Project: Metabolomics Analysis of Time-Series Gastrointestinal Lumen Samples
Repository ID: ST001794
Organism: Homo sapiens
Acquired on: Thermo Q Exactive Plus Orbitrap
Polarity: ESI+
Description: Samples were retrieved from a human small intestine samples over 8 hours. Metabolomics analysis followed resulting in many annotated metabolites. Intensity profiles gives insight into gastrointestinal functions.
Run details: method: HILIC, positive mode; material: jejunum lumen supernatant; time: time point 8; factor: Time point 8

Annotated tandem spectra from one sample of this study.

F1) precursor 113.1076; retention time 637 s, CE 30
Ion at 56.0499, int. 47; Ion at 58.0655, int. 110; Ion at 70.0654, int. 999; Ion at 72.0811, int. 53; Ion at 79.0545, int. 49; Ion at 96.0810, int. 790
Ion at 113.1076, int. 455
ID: The ion is C6H13N2+. Estimated probability 1.00.
Peak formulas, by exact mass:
m/z 113.1076 C6H13N2+ (precursor)
m/z 96.0810 C6H10N+ loss of NH3
m/z 72.0811 C4H10N+ loss of C2H3N
m/z 70.0654 C4H8N+ loss of C2H5N
m/z 58.0655 C3H8N+ loss of C3H5N
m/z 56.0499 C3H6N+ loss of C3H7N

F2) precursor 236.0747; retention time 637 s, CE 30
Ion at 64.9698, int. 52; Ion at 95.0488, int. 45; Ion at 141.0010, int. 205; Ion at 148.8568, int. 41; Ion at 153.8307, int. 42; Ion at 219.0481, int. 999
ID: [M+NH4]+ of C12H10O2S: Diphenylsulfone, O=S(=O)(c1ccccc1)c1ccccc1. Likely class: Benzene and substituted derivatives. Estimated probability 0.95.
Chance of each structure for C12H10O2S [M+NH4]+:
95% Diphenylsulfone, O=S(=O)(c1ccccc1)c1ccccc1
5% not listed
Peak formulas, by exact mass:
m/z 219.0481 C12H11O2S+ loss of NH3
m/z 141.0010 C6H5O2S+ (*S(=O)(=O)c1ccccc1)
m/z 95.0488 C6H7O+
m/z 64.9698 HO2S+

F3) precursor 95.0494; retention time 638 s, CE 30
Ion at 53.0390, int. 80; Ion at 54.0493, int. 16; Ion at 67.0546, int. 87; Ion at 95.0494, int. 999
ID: The ion is C6H7O+. Estimated probability 0.96.
Chance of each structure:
13% 2-ethynylbut-3-enal, C#CC(C=C)C=O as [M+H]+
4% 3-methylpenta-1,2,4-trien-1-one, C=CC(C)=C=C=O as [M+H]+
4% 5-Methylfurfuryl alcohol, Cc1ccc(CO)o1 as [M+H-H2O]+
79% not listed
Peak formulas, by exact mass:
m/z 95.0494 C6H7O+ (precursor)
m/z 67.0546 C5H7+ loss of CO
m/z 53.0390 C4H5+ loss of C2H2O

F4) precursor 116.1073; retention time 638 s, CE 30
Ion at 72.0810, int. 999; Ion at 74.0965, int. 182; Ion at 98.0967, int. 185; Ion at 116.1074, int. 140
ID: The ion is C6H14NO+. Estimated probability 1.00.
Peak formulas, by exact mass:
m/z 116.1074 C6H14NO+ (precursor)
m/z 98.0967 C6H12N+ loss of H2O
m/z 74.0965 C4H12N+ loss of C2H2O
m/z 72.0810 C4H10N+ loss of C2H4O

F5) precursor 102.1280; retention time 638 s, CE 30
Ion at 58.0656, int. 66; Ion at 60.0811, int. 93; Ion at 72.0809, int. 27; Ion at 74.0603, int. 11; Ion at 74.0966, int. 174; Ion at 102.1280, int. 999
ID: The ion is C6H16N+. Likely class: Organonitrogen compounds. Estimated probability 1.00.
Peak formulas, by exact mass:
m/z 102.1280 C6H16N+ (precursor)
m/z 74.0966 C4H12N+ loss of C2H4
m/z 72.0809 C4H10N+ loss of C2H6
m/z 60.0811 C3H10N+ loss of C3H6
m/z 58.0656 C3H8N+ loss of C3H8

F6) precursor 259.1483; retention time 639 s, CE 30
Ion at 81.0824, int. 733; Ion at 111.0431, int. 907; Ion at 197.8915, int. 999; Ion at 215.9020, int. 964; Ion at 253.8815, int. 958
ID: No annotation.

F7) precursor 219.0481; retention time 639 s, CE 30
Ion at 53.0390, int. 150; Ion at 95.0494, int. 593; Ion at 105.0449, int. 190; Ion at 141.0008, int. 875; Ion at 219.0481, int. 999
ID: C12H11O2S+; most likely C12H10O2S as [M+H]+. No structure assigned. Likely class: Benzene and substituted derivatives. Estimated probability 1.00.
Chance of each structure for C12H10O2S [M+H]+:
47% Diphenylsulfone, O=S(=O)(c1ccccc1)c1ccccc1
53% not listed
Peak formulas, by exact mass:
m/z 219.0481 C12H11O2S+ (precursor)
m/z 141.0008 C6H5O2S+ loss of C6H6
m/z 95.0494 C6H7O+
m/z 53.0390 C4H5+

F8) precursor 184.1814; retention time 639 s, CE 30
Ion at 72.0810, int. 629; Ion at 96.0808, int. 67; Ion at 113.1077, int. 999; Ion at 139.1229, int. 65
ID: The ion is C10H22N3+. Estimated probability 1.00.
Peak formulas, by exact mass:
m/z 139.1229 C8H15N2+ loss of C2H7N
m/z 113.1077 C6H13N2+ loss of C4H9N
m/z 96.0808 C6H10N+ loss of C4H12N2
m/z 72.0810 C4H10N+

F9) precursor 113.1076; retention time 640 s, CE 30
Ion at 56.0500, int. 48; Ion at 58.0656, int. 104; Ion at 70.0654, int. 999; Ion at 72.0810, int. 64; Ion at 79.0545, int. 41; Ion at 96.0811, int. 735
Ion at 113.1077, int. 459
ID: The ion is C6H13N2+. Estimated probability 1.00.
Peak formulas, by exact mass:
m/z 113.1077 C6H13N2+ (precursor)
m/z 96.0811 C6H10N+ loss of NH3
m/z 72.0810 C4H10N+ loss of C2H3N
m/z 70.0654 C4H8N+ loss of C2H5N
m/z 58.0656 C3H8N+ loss of C3H5N
m/z 56.0500 C3H6N+ loss of C3H7N

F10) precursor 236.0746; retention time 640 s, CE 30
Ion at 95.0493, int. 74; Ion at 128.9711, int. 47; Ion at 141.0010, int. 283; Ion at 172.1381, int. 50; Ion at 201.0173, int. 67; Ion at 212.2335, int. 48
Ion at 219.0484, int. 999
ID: [M+NH4]+ of C12H10O2S: Diphenylsulfone, O=S(=O)(c1ccccc1)c1ccccc1. Likely class: Benzene and substituted derivatives. Estimated probability 0.95.
Chance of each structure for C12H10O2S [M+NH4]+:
95% Diphenylsulfone, O=S(=O)(c1ccccc1)c1ccccc1
5% not listed
Peak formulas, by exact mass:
m/z 219.0484 C12H11O2S+ loss of NH3
m/z 141.0010 C6H5O2S+ (*S(=O)(=O)c1ccccc1)
m/z 95.0493 C6H7O+

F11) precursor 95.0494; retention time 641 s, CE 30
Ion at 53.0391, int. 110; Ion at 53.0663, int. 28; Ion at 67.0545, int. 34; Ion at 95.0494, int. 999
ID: The ion is C6H7O+. Estimated probability 0.97.
Peak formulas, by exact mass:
m/z 95.0494 C6H7O+ (precursor)
m/z 67.0545 C5H7+ loss of CO
m/z 53.0391 C4H5+ loss of C2H2O

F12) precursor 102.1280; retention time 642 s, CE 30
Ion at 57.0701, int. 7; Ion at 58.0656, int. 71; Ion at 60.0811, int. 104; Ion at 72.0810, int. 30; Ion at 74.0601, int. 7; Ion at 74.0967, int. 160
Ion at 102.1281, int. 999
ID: The ion is C6H16N+. Likely class: Organonitrogen compounds. Estimated probability 1.00.
Peak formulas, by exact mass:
m/z 102.1281 C6H16N+ (precursor)
m/z 74.0967 C4H12N+ loss of C2H4
m/z 72.0810 C4H10N+ loss of C2H6
m/z 60.0811 C3H10N+ loss of C3H6
m/z 58.0656 C3H8N+ loss of C3H8
m/z 57.0701 C4H9+ loss of C2H7N

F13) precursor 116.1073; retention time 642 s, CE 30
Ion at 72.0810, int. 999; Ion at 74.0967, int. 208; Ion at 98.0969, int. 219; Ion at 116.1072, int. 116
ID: The ion is C6H14NO+. Estimated probability 1.00.
Peak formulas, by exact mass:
m/z 116.1072 C6H14NO+ (precursor)
m/z 98.0969 C6H12N+ loss of H2O
m/z 74.0967 C4H12N+ loss of C2H2O
m/z 72.0810 C4H10N+ loss of C2H4O

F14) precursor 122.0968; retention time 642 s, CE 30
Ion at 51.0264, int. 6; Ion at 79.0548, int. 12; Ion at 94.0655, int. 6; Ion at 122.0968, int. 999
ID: The ion is C8H12N+. Estimated probability 0.99.
Chance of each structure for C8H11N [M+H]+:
11% 4-ethylaniline, CCc1ccc(N)cc1
7% N-ethylaniline, CCNc1ccccc1
3% C#CC1(N)C=CCCC1 (in silico)
3% 3-methyl-2,4,5,6-tetrahydrocyclopenta[c]pyrrole, Cc1[nH]cc2c1CCC2
3% C=C1C=CN2CCCC12 (in silico)
73% not listed
Peak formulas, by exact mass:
m/z 122.0968 C8H12N+ (precursor)
m/z 94.0655 C6H8N+ loss of C2H4
m/z 79.0548 C6H7+ loss of C2H5N

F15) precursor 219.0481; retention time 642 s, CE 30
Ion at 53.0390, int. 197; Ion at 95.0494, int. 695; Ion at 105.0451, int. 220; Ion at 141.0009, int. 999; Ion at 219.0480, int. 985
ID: C12H11O2S+; most likely C12H10O2S as [M+H]+. No structure assigned. Likely class: Benzene and substituted derivatives. Estimated probability 1.00.
Chance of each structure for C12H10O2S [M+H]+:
47% Diphenylsulfone, O=S(=O)(c1ccccc1)c1ccccc1
53% not listed
Peak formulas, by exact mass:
m/z 219.0480 C12H11O2S+ (precursor)
m/z 141.0009 C6H5O2S+ loss of C6H6
m/z 95.0494 C6H7O+
m/z 53.0390 C4H5+

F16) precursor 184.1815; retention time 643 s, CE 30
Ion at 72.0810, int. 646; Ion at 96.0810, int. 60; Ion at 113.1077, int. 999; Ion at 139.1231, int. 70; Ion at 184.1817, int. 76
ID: The ion is C10H22N3+. Estimated probability 1.00.
Peak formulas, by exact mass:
m/z 184.1817 C10H22N3+ (precursor)
m/z 139.1231 C8H15N2+ loss of C2H7N
m/z 113.1077 C6H13N2+ loss of C4H9N
m/z 96.0810 C6H10N+ loss of C4H12N2
m/z 72.0810 C4H10N+

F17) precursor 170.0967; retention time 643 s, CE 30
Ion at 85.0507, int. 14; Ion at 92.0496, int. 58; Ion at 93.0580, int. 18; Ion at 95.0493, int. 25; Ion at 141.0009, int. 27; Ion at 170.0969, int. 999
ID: The ion is C12H12N+. Likely class: Benzene and substituted derivatives. Estimated probability 1.00.
Peak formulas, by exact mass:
m/z 170.0969 C12H12N+ (precursor)
m/z 93.0580 C6H7N+•
m/z 92.0496 C6H6N+ loss of C6H6

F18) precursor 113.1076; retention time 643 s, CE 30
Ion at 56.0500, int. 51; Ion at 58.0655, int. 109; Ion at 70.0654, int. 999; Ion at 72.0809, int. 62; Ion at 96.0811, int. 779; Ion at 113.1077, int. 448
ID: The ion is C6H13N2+. Estimated probability 1.00.
Peak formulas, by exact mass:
m/z 113.1077 C6H13N2+ (precursor)
m/z 96.0811 C6H10N+ loss of NH3
m/z 72.0809 C4H10N+ loss of C2H3N
m/z 70.0654 C4H8N+ loss of C2H5N
m/z 58.0655 C3H8N+ loss of C3H5N
m/z 56.0500 C3H6N+ loss of C3H7N

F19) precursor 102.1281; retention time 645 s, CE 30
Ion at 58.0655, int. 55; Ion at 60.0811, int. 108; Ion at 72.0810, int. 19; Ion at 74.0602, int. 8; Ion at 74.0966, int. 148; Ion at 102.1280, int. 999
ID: The ion is C6H16N+. Likely class: Organonitrogen compounds. Estimated probability 1.00.
Peak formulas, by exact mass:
m/z 102.1280 C6H16N+ (precursor)
m/z 74.0966 C4H12N+ loss of C2H4
m/z 72.0810 C4H10N+ loss of C2H6
m/z 60.0811 C3H10N+ loss of C3H6
m/z 58.0655 C3H8N+ loss of C3H8

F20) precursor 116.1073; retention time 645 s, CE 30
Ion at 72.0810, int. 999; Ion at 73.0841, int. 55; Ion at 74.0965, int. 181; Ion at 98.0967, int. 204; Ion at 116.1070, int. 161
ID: The ion is C6H14NO+. Estimated probability 1.00.
Peak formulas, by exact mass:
m/z 116.1070 C6H14NO+ (precursor)
m/z 98.0967 C6H12N+ loss of H2O
m/z 74.0965 C4H12N+ loss of C2H2O
m/z 72.0810 C4H10N+ loss of C2H4O

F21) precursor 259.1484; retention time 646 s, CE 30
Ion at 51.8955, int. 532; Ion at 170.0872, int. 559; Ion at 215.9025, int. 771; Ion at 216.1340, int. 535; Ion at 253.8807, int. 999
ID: Not annotated.

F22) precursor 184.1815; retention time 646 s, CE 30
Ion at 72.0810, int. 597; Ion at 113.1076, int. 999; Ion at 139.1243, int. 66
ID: The ion is C10H22N3+. Estimated probability 1.00.
Peak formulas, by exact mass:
m/z 139.1243 C8H15N2+ loss of C2H7N
m/z 113.1076 C6H13N2+ loss of C4H9N
m/z 72.0810 C4H10N+
